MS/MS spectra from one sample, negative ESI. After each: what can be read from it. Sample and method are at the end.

dict(Title=1, SelectedIonMz=643.2774, Charge="1-", Energy=27.5, productMz=[59.0125, 96.9589, 120.0809, 122.0601, 135.0443, 152.0708, 191.0555, 279.1136, 444.1900, 488.1828, 520.2084, 567.2626, 611.2512, 612.2556], height=[369, 776, 263, 981, 216, 937, 406, 412, 207, 375, 481, 415, 999, 209], annotation=["", "", "", "C5H6N4-•", "C6H5N3O-•", "C6H8N4O-•", "", "C17H15N2O2-", "C23H28N2O7-•", "C27H26N3O6- (loss of C8H13NO2)", "C28H30N3O7- (loss of C7H9NO)", "C33H35N4O5- (loss of C2H4O3)", "C34H35N4O7- (loss of CH4O)", ""])
Interpretation: Ion C35H39N4O8-, likely [M-H]- of C35H40N4O8; structure open.
Chance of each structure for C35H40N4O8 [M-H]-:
- C=CC1=C(C)C(Cc2[nH]c(C3c4[nH]c(Cc5[nH]c(C=O)c(C)c5CCO)c(C)c4C(=O)C3C(=O)OC)c(CCC(=O)O)c2C)NC1=O: 29%
- none of these: 71%

dict(Title=2, SelectedIonMz=585.4175, Charge="1-", Energy=27.5, productMz=[80.9640, 107.0859, 121.1012, 139.1122, 171.1019, 199.1332, 247.2065, 275.2014, 276.2042, 291.1967, 292.2011, 293.2123, 309.2072, 310.2109], height=[31, 47, 73, 52, 173, 32, 32, 215, 32, 481, 54, 200, 999, 96], annotation=["", "C8H11-", "", "C9H15O-", "", "", "", "C18H27O2-", "", "C18H27O3-", "", "C18H29O3-", "C18H29O4-", ""])
Interpretation: The ion is C36H57O6-.

dict(Title=3, SelectedIonMz=663.2669, Charge="1-", Energy=27.5, productMz=[59.0125, 122.0600, 201.1029, 229.0978, 239.1187, 301.1189, 319.1298, 404.1600, 545.2407, 569.2418, 587.2510, 631.2410, 632.2446, 663.2668], height=[125, 109, 154, 217, 100, 288, 999, 103, 157, 124, 441, 615, 113, 438], annotation=["", "C5H6N4-•", "C12H13N2O-", "C13H13N2O2-", "C15H15N2O-", "C16H17N2O4-", "C16H19N2O5-", "C20H24N2O7-•", "", "", "C32H35N4O7- (loss of C2H4O3)", "C33H35N4O9- (loss of CH4O)", "", "C34H39N4O10- (precursor)"])
Interpretation: Ion C34H39N4O10-, likely [M-H]- of C34H40N4O10; structure open.

dict(Title=4, SelectedIonMz=595.2892, Charge="1-", Energy=27.5, productMz=[78.9578, 80.9156, 96.9684, 152.9949, 241.0116, 275.0620, 277.2173, 279.2329, 280.2361, 315.0486, 359.2206, 391.1962, 415.2260, 595.2891], height=[981, 209, 180, 828, 420, 132, 143, 817, 89, 140, 66, 75, 70, 999], annotation=["", "", "", "", "C6H10O8P-", "", "C18H29O2-", "C18H31O2-", "", "C9H16O10P-", "C15H36O7P-", "", "C21H36O6P- (loss of C6H12O6)", "C27H48O12P- (precursor)"])
Interpretation: LPI 18:2, C27H49O12P, [M-H]-; lysophosphatidylinositol by its class-specific fragments.

dict(Title=5, SelectedIonMz=603.3023, Charge="1-", Energy=27.5, productMz=[59.0125, 71.0125, 89.0233, 101.0231, 181.1227, 191.0558, 209.1177, 227.1283, 245.1912, 253.0931, 263.2012, 289.1812, 307.1916, 445.2081], height=[808, 211, 151, 152, 134, 184, 460, 224, 148, 358, 265, 291, 999, 164], annotation=["", "", "", "", "C11H17O2-", "C7H11O6-", "C12H17O3-", "C12H19O4-", "C17H25O-", "C9H17O8-", "C17H27O2-", "C18H25O3-", "C18H27O4-", "C21H33O10- (loss of C8H14O3)"])
Interpretation: The ion is C29H47O13-.

dict(Title=6, SelectedIonMz=641.1376, Charge="1-", Energy=27.5, productMz=[59.0125, 109.0281, 135.0441, 151.0029, 178.9978, 191.0551, 243.0296, 271.0248, 287.0197, 299.0204, 301.0354, 315.0146, 316.0198, 641.1344], height=[186, 108, 238, 231, 260, 106, 169, 318, 412, 153, 108, 999, 106, 329], annotation=["", "", "", "", "", "", "C13H7O5-", "", "", "", "C15H9O7-", "", "", "C27H29O18- (precursor)"])
Interpretation: Ion C27H29O18-, likely [M-H]- of C27H30O18; structure open.

dict(Title=7, SelectedIonMz=649.4321, Charge="1-", Energy=27.5, productMz=[97.0647, 123.0805, 171.1019, 193.1226, 199.1333, 225.1490, 243.1597, 245.1909, 289.1811, 290.1850, 307.1915, 308.1951, 341.2333, 342.2366], height=[93, 82, 133, 107, 201, 126, 64, 69, 620, 55, 999, 85, 902, 85], annotation=["", "", "", "", "C11H19O3-", "", "C13H23O4-", "C17H25O-", "C18H25O3-", "", "C18H27O4-", "", "C19H33O5-", ""])
Interpretation: The ion is C37H61O9-.

dict(Title=8, SelectedIonMz=585.4161, Charge="1-", Energy=27.5, productMz=[121.1012, 139.1120, 171.1018, 275.2016, 276.2052, 291.1966, 292.1998, 293.2123, 294.2157, 309.2071, 310.2111, 549.3926, 567.4055, 585.4156], height=[219, 44, 425, 526, 52, 999, 106, 666, 57, 649, 64, 68, 91, 72], annotation=["", "", "", "C18H27O2-", "", "C18H27O3-", "", "C18H29O3-", "", "C18H29O4-", "", "", "C36H55O5- (loss of H2O)", "C36H57O6- (precursor)"])
Interpretation: The ion is C36H57O6-.

dict(Title=9, SelectedIonMz=593.2732, Charge="1-", Energy=27.5, productMz=[78.9578, 96.9683, 152.9949, 223.0000, 241.0115, 277.2172, 278.2205, 315.0493, 413.2091, 593.2729], height=[827, 160, 691, 22, 375, 588, 35, 110, 88, 999], annotation=["", "", "", "", "C6H10O8P-", "C18H29O2-", "", "C9H16O10P-", "", "C27H46O12P- (precursor)"])
Interpretation: [M-H]- of LPI 18:3, C27H47O12P (rule-based lipid annotation).

dict(Title=10, SelectedIonMz=633.4373, Charge="1-", Energy=27.5, productMz=[78.9578, 84.0203, 97.0646, 152.9951, 171.1019, 193.1230, 225.1489, 243.1595, 291.1967, 309.2073, 341.2332, 342.2375, 615.4268, 633.4394], height=[129, 68, 104, 107, 221, 106, 149, 59, 269, 420, 999, 87, 112, 140], annotation=["", "", "", "", "", "C12H17O2-", "", "", "C18H27O3-", "C18H29O4-", "C19H33O5-", "", "C37H59O7- (loss of H2O)", "C37H61O8- (precursor)"])
Interpretation: The ion is C37H61O8-.

dict(Title=11, SelectedIonMz=613.3741, Charge="1-", Energy=27.5, productMz=[79.0540, 97.0647, 106.0414, 123.0806, 125.0961, 135.0806, 199.1331, 249.1493, 287.1664, 289.1809, 305.1759, 306.1792, 307.1913, 308.1942], height=[77, 107, 104, 167, 163, 670, 153, 330, 83, 623, 999, 94, 809, 85], annotation=["", "", "", "", "", "", "", "C15H21O3-", "C18H23O3-", "C18H25O3-", "C18H25O4-", "", "C18H27O4-", ""])
Interpretation: The ion is C36H53O8-.

dict(Title=12, SelectedIonMz=633.4372, Charge="1-", Energy=27.5, productMz=[78.9578, 84.0205, 97.0648, 139.1121, 152.9953, 171.1018, 193.1232, 199.1332, 225.1489, 291.1966, 309.2071, 310.2108, 341.2331, 342.2358], height=[54, 75, 37, 40, 49, 268, 56, 30, 49, 293, 999, 77, 690, 73], annotation=["", "", "", "C9H15O-", "", "", "C12H17O2-", "", "", "C18H27O3-", "C18H29O4-", "", "C19H33O5-", ""])
Interpretation: The ion is C37H61O8-.

dict(Title=13, SelectedIonMz=637.2138, Charge="1-", Energy=27.5, productMz=[59.0125, 71.0126, 95.0126, 123.0077, 139.0028, 192.0424, 193.0500, 207.0658, 358.1055, 373.1293, 403.1434, 433.1502, 434.1531, 637.2137], height=[134, 83, 109, 136, 93, 89, 63, 69, 142, 312, 157, 999, 89, 507], annotation=["", "", "", "", "", "", "C10H9O4-", "C11H11O4-", "C19H18O7-•", "C20H21O7-", "", "C22H25O9-", "", "C30H37O15- (precursor)"])
Interpretation: Ion C30H37O15-, likely [M-H]- of C30H38O15; structure open.

dict(Title=14, SelectedIonMz=661.1771, Charge="1-", Energy=27.5, productMz=[59.0125, 108.0205, 109.0284, 123.0442, 150.0313, 151.0391, 152.0106, 153.0184, 165.0548, 167.0340, 191.0553, 464.0952, 465.1039, 661.1761], height=[82, 717, 838, 102, 228, 134, 732, 999, 117, 143, 104, 131, 103, 757], annotation=["", "C4H2N3O-", "C4H3N3O-•", "", "", "", "", "", "", "", "C6H6F3N4-", "", "", "C31H24F3N8O6- (precursor)"])
Interpretation: Ion C31H24F3N8O6-; neutral C31H25F3N8O6, RDBE 22; structure open.

dict(Title=15, SelectedIonMz=635.4161, Charge="1-", Energy=27.5, productMz=[57.0332, 85.0282, 97.0647, 123.0803, 171.1018, 199.1332, 211.1334, 221.1179, 229.1440, 289.1809, 307.1915, 308.1949, 327.2175, 328.2208], height=[29, 79, 28, 36, 200, 67, 125, 30, 91, 182, 348, 32, 999, 89], annotation=["", "", "", "", "", "", "C12H19O3-", "", "C12H21O4-", "C18H25O3-", "C18H27O4-", "", "C18H31O5-", ""])
Interpretation: The ion is C36H59O9-.

dict(Title=16, SelectedIonMz=663.2673, Charge="1-", Energy=27.5, productMz=[59.0125, 111.0441, 122.0601, 201.1024, 229.0978, 273.1245, 301.1189, 311.1042, 319.1298, 335.1246, 569.2409, 587.2513, 631.2403, 663.2662], height=[287, 135, 150, 133, 143, 135, 332, 153, 563, 246, 205, 307, 392, 999], annotation=["", "C4H5N3O-•", "C5H6N4-•", "", "C13H13N2O2-", "C15H17N2O3-", "C16H17N2O4-", "C17H15N2O4-", "C16H19N2O5-", "C16H19N2O6-", "", "C32H35N4O7- (loss of C2H4O3)", "C33H35N4O9- (loss of CH4O)", "C34H39N4O10- (precursor)"])
Interpretation: Ion C34H39N4O10-, likely [M-H]- of C34H40N4O10; structure open.

dict(Title=17, SelectedIonMz=659.2721, Charge="1-", Energy=27.5, productMz=[59.0126, 122.0601, 191.0557, 201.1027, 213.1027, 239.1185, 241.1341, 285.1245, 509.2185, 533.2194, 551.2298, 552.2321, 595.2194, 627.2460], height=[192, 174, 122, 138, 406, 205, 189, 999, 94, 104, 587, 81, 246, 318], annotation=["", "C5H6N4-•", "C7H11O6-", "C12H13N2O-", "C13H13N2O-", "C15H15N2O-", "C15H17N2O-", "C16H17N2O3-", "C29H33O8- (loss of C6H6N4O)", "", "", "", "C33H31N4O7- (loss of C2H8O2)", "C34H35N4O8- (loss of CH4O)"])
Interpretation: The ion is C35H39N4O9-.

dict(Title=18, SelectedIonMz=651.1566, Charge="1-", Energy=27.5, productMz=[183.0446, 191.0553, 227.0344, 255.0297, 256.0338, 283.0248, 284.0305, 285.0404, 286.0442, 327.0509, 446.0854, 447.0927, 489.1039, 651.1566], height=[40, 55, 67, 506, 37, 999, 133, 787, 53, 38, 199, 135, 274, 344], annotation=["C12H7O2-", "", "C13H7O4-", "", "", "", "", "C15H9O6-", "", "", "C21H18O11-•", "C21H19O11-", "C23H21O12- (loss of C6H10O5)", "C29H31O17- (precursor)"])
Interpretation: Ion C29H31O17-, likely [M-H]- of C29H32O17; structure open.
Chance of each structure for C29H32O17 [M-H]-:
- CC(=O)OCC1OC(Oc2c(-c3ccc(O)cc3)oc3cc(OC4OC(CO)C(O)C(O)C4O)cc(O)c3c2=O)C(O)C(O)C1O: 24%
- 2''-Acetylpaeonoside, CC(=O)OC1C(Oc2c(-c3ccc(O)cc3)oc3cc(OC4OC(CO)C(O)C(O)C4O)cc(O)c3c2=O)OC(CO)C(O)C1O: 10%
- none of these: 66%

dict(Title=19, SelectedIonMz=663.2232, Charge="1-", Energy=27.5, productMz=[109.0284, 135.0442, 175.0757, 177.0550, 199.0396, 241.0503, 305.0822, 359.0923, 443.1505, 535.1771, 553.1866, 645.2134, 646.2160, 663.2231], height=[800, 641, 273, 193, 218, 999, 238, 202, 203, 209, 188, 676, 187, 823], annotation=["", "", "C11H11O2-", "C10H9O3-", "C12H7O3-", "C14H9O4-", "C19H13O4-", "C22H15O5-", "C27H23O6-", "C33H27O7- (loss of C6H8O3)", "C33H29O8- (loss of C6H6O2)", "C39H33O9- (loss of H2O)", "", "C39H35O10- (precursor)"])
Interpretation: Ion C39H35O10-, likely [M-H]- of C39H36O10; structure open. Likely class: 2-arylbenzofuran flavonoids.

dict(Title=20, SelectedIonMz=593.2243, Charge="1-", Energy=27.5, productMz=[59.0125, 71.0126, 175.0394, 180.0421, 190.0629, 191.0706, 193.0499, 205.0866, 208.0736, 251.1287, 285.0402, 359.1501, 360.1535, 431.1917], height=[162, 81, 214, 83, 249, 175, 104, 183, 182, 147, 89, 999, 111, 113], annotation=["", "", "C10H7O3-", "", "C11H10O3-•", "", "", "C12H13O3-", "C11H12O4-•", "C14H19O4-", "C15H9O6-", "C20H23O6-", "", "C20H31O10- (loss of C9H6O3)"])
Interpretation: Ion C29H37O13-, likely [M-H]- of C29H38O13; structure open.

dict(Title=21, SelectedIonMz=593.2733, Charge="1-", Energy=27.5, productMz=[78.9577, 96.9684, 152.9949, 171.0055, 223.0007, 241.0116, 259.0228, 277.2173, 278.2201, 315.0485, 593.2733], height=[704, 133, 999, 30, 110, 269, 21, 458, 37, 190, 767], annotation=["", "", "", "", "C6H8O7P-", "C6H10O8P-", "", "C18H29O2-", "", "C9H16O10P-", "C27H46O12P- (precursor)"])
Interpretation: Fragments are those of a lysophosphatidylinositol. Mass fits LPI 18:3, C27H47O12P, as [M-H]-. Double-bond position and branching are not determined.

dict(Title=22, SelectedIonMz=635.1620, Charge="1-", Energy=27.5, productMz=[151.0028, 191.0556, 211.0393, 227.0346, 228.0383, 255.0297, 256.0346, 284.0326, 285.0386, 635.1618], height=[27, 43, 23, 441, 28, 806, 80, 999, 150, 490], annotation=["", "C7H11O6-", "", "C13H7O4-", "", "", "", "C15H8O6-•", "", "C29H31O16- (precursor)"])
Interpretation: Ion C29H31O16-, likely [M-H]- of C29H32O16; structure open. Likely class: Flavonoids.
Chance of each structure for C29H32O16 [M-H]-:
- CC(=O)OCC1OC(Oc2c(-c3ccc(O)cc3)oc3cc(O)cc(O)c3c2=O)C(OC2OC(C)C(O)C(O)C2O)C(O)C1O (in silico): 13%
- Multiflorin A, CC(=O)OCC1OC(OC2C(C)OC(Oc3c(-c4ccc(O)cc4)oc4cc(O)cc(O)c4c3=O)C(O)C2O)C(O)C(O)C1O: 4%
- none of these: 83%

dict(Title=23, SelectedIonMz=645.4231, Charge="1-", Energy=27.5, productMz=[73.0395, 147.0442, 164.0707, 165.1027, 168.1134, 169.0975, 186.1241, 226.2174, 243.1460, 283.2391, 347.2078, 601.3969, 602.4005, 645.4238], height=[272, 100, 184, 62, 57, 61, 336, 59, 91, 359, 83, 999, 162, 322], annotation=["", "C7H5N3O-•", "C7H8N4O-•", "C9H13N2O-", "", "", "C8H16N3O2-", "C14H28NO-", "C10H19N4O3-", "C16H31N2O2-", "C17H31O7-", "C33H53N4O6- (loss of C2H4O)", "", "C35H57N4O7- (precursor)"])
Interpretation: Ion C35H57N4O7-, likely [M-H]- of C35H58N4O7; structure open.

dict(Title=24, SelectedIonMz=597.3863, Charge="1-", Energy=27.5, productMz=[59.0126, 71.0126, 81.0334, 83.0490, 93.0335, 100.0757, 137.0235, 191.0553, 199.1807, 225.1604, 243.1712, 353.2089, 469.3396, 597.3879], height=[67, 57, 146, 443, 30, 63, 32, 36, 78, 91, 207, 65, 134, 999], annotation=["", "", "C3H3N3-•", "", "", "", "", "", "", "C12H21N2O2-", "C12H23N2O3-", "C18H29N2O5-", "C24H45N4O5- (loss of C6H8O3)", "C30H53N4O8- (precursor)"])
Interpretation: Ion C30H53N4O8-, likely [M-H]- of C30H54N4O8; structure open.
Chance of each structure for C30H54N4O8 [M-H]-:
- O=C(O)CCCCC(=O)NCCCCCCNC(=O)CCCCC(=O)NCCCCCCNC(=O)CCCCC(=O)O (in silico): 16%
- O=C(O)CCCCCNC(=O)CCCCCNC(=O)CCCCCNC(=O)CCCCCNC(=O)CCCCC(=O)O: 7%
- none of these: 77%

dict(Title=25, SelectedIonMz=631.1881, Charge="1-", Energy=27.5, productMz=[85.0283, 87.0075, 93.0334, 133.0287, 133.0497, 135.0443, 161.0237, 179.0343, 191.0555, 233.0453, 277.0717, 395.0984, 439.1244, 631.1879], height=[120, 37, 51, 59, 89, 102, 258, 78, 999, 134, 80, 45, 186, 316], annotation=["", "", "", "C8H5O2-", "", "", "C9H5O3-", "C9H7O4-", "C7H11O6-", "C12H9O5-", "C14H13O6-", "C18H19O10-", "C20H23O11- (loss of C7H12O6)", "C27H35O17- (precursor)"])
Interpretation: Ion C27H35O17-, likely [M-H]- of C27H36O17; structure open.

dict(Title=26, SelectedIonMz=651.1569, Charge="1-", Energy=27.5, productMz=[151.0029, 178.9976, 227.0348, 243.0298, 254.0219, 255.0297, 256.0336, 271.0248, 272.0287, 299.0190, 300.0275, 301.0327, 609.1429, 651.1565], height=[37, 36, 29, 107, 21, 271, 21, 591, 46, 20, 999, 116, 20, 419], annotation=["", "", "", "C13H7O5-", "", "", "", "", "", "", "C15H8O7-•", "", "", "C29H31O17- (precursor)"])
Interpretation: Ion C29H31O17-, likely [M-H]- of C29H32O17; structure open.

dict(Title=27, SelectedIonMz=599.3202, Charge="1-", Energy=27.5, productMz=[70.9065, 78.9578, 96.9684, 152.9949, 241.0113, 283.2642, 284.2678, 289.1810, 291.1956, 307.1915, 309.2064, 315.0476, 419.2566, 599.3198], height=[29, 701, 148, 606, 362, 759, 81, 45, 40, 42, 129, 105, 61, 999], annotation=["", "", "", "", "C6H10O8P-", "C18H35O2-", "", "C18H25O3-", "", "C18H27O4-", "", "", "C21H40O6P- (loss of C6H12O6)", "C27H52O12P- (precursor)"])
Interpretation: Lipid: LPI 18:0 (C27H53O12P, [M-H]-).

dict(Title=28, SelectedIonMz=661.2880, Charge="1-", Energy=27.5, productMz=[96.9589, 122.0602, 191.0554, 213.1031, 239.1186, 285.1247, 307.1085, 351.0995, 506.1935, 538.2191, 553.2463, 597.2355, 629.2615, 661.2874], height=[376, 472, 312, 266, 309, 717, 574, 446, 461, 683, 610, 566, 999, 311], annotation=["", "C5H6N4-•", "", "C13H13N2O-", "C15H15N2O-", "C16H17N2O3-", "C18H15N2O3-", "C19H15N2O5-", "C27H28N3O7- (loss of C8H13NO2)", "C28H32N3O8- (loss of C7H9NO)", "", "C33H33N4O7- (loss of C2H8O2)", "C34H37N4O8- (loss of CH4O)", "C35H41N4O9- (precursor)"])
Interpretation: Ion C35H41N4O9-, likely [M-H]- of C35H42N4O9; structure open.

dict(Title=29, SelectedIonMz=621.2350, Charge="1-", Energy=27.5, productMz=[311.2227, 459.2259, 474.2111, 485.1994, 486.2058, 489.2285, 501.2298, 502.2332, 516.1803, 518.2295, 533.2608, 545.2192, 577.2461, 621.2363], height=[498, 167, 234, 143, 389, 224, 999, 156, 140, 161, 297, 581, 211, 168], annotation=["", "", "", "C31H25N4O2- (loss of C4H8O5)", "", "", "", "", "C31H24N4O4-•", "", "", "C33H29N4O4- (loss of C2H4O3)", "C34H33N4O5- (loss of CO2)", "C35H33N4O7- (precursor)"])
Interpretation: Ion C35H33N4O7-, likely [M-H]- of C35H34N4O7; structure open.

dict(Title=30, SelectedIonMz=641.1376, Charge="1-", Energy=27.5, productMz=[59.0125, 109.0281, 135.0441, 151.0029, 178.9978, 191.0551, 243.0296, 271.0248, 287.0197, 299.0204, 301.0354, 315.0146, 316.0198, 641.1344], height=[186, 108, 238, 231, 260, 106, 169, 318, 412, 153, 108, 999, 106, 329], annotation=["", "", "", "", "", "", "C13H7O5-", "", "", "", "C15H9O7-", "", "", "C27H29O18- (precursor)"])
Interpretation: Ion C27H29O18-, likely [M-H]- of C27H30O18; structure open.

dict(Title=31, SelectedIonMz=633.3130, Charge="1-", Energy=27.5, productMz=[59.0125, 71.0125, 89.0232, 101.0233, 113.0233, 291.1969, 293.2128, 309.2070, 315.1961, 333.2071, 381.2281, 411.2385, 471.2599, 633.3129], height=[440, 378, 220, 226, 133, 999, 148, 873, 110, 139, 128, 256, 271, 835], annotation=["", "", "", "", "", "C18H27O3-", "C18H29O3-", "C18H29O4-", "C20H27O3-", "C20H29O4-", "C21H33O6-", "C22H35O7-", "C24H39O9- (loss of C6H10O5)", "C30H49O14- (precursor)"])
Interpretation: Ion C30H49O14-, likely [M-H]- of C30H50O14; structure open.

dict(Title=32, SelectedIonMz=635.4160, Charge="1-", Energy=27.5, productMz=[85.0282, 123.0806, 171.1018, 199.1334, 211.1334, 221.1174, 229.1440, 289.1808, 307.1914, 308.1950, 325.2029, 327.2175, 328.2217, 635.4174], height=[74, 39, 245, 89, 139, 32, 91, 224, 388, 32, 33, 999, 75, 34], annotation=["", "", "", "C11H19O3-", "C12H19O3-", "", "C12H21O4-", "C18H25O3-", "C18H27O4-", "", "", "C18H31O5-", "", "C36H59O9- (precursor)"])
Interpretation: The ion is C36H59O9-.

dict(Title=33, SelectedIonMz=623.2347, Charge="1-", Energy=27.5, productMz=[151.0391, 163.0394, 175.0392, 180.0420, 189.0551, 190.0629, 191.0707, 193.0500, 194.0582, 205.0864, 207.0659, 208.0735, 389.1608, 390.1642], height=[59, 44, 168, 99, 67, 206, 126, 83, 65, 171, 77, 109, 999, 119], annotation=["", "C9H7O3-", "", "", "C11H9O3-", "C11H10O3-•", "C11H11O3-", "C10H9O4-", "", "C12H13O3-", "C11H11O4-", "C11H12O4-•", "C21H25O7-", ""])
Interpretation: Ion C30H39O14-, likely [M-H]- of C30H40O14; structure open.

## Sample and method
Study organism: Morus alba
Instrument: Q Exactive
Data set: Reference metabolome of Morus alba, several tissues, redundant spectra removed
